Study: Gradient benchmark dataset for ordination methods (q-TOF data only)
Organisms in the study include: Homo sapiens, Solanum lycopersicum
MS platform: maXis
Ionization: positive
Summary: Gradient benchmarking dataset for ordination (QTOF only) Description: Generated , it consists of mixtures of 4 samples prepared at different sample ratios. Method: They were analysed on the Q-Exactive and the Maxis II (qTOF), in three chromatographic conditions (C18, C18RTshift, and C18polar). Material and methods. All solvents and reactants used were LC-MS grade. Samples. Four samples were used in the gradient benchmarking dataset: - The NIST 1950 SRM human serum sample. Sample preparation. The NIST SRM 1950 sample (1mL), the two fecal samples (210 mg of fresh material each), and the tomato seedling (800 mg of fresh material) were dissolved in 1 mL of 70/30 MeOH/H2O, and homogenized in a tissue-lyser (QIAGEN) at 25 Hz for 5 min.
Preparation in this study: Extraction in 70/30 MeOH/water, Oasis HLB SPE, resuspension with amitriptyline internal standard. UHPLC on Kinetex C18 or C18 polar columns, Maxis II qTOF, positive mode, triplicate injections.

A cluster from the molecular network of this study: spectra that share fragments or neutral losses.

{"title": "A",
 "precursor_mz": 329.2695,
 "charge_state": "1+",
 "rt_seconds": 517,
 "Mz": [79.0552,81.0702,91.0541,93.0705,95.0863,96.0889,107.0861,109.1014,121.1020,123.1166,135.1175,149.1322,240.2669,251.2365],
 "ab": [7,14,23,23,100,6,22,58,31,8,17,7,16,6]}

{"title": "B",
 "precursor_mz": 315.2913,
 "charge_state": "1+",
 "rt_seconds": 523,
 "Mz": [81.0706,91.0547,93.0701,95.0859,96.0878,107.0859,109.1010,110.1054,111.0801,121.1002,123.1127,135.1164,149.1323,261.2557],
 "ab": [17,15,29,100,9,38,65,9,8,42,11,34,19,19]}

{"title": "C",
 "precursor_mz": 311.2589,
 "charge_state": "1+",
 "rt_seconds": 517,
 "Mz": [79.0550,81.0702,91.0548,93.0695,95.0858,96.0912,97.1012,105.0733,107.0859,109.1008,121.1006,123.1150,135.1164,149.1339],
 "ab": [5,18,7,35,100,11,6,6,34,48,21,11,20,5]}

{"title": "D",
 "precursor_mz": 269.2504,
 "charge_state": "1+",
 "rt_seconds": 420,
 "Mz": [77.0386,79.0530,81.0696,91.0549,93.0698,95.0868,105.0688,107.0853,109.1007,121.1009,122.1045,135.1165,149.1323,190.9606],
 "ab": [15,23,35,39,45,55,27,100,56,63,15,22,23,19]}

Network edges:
A = C +H2O (18.0107)
A = B +O -H2 (13.9782)
A = D +C2H4O2 (60.0191)

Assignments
A: Level 3: C19H36O4 | [M+H]+ | 1,2-dihydroxyheptadec-16-en-4-yl acetate or isomer | C=CCCCCCCCCCCCC(CC(O)CO)OC(C)=O Could also be Avocadene 2-acetate.
C: The ion is C19H35O3+.
B: Fragment formulas: 109.1010 C8H13+, 107.0859 C8H11+, 95.0859 C7H11+. Ion C19H39O3+, likely [M+H]+ of C19H38O3; structure open. Confidence 0.92.
D: Main product ions: 121.1009 C9H13+, 109.1007 C8H13+, 107.0853 C8H11+, 93.0698 C7H9+. The ion is C17H33O2+. Confidence 0.94.
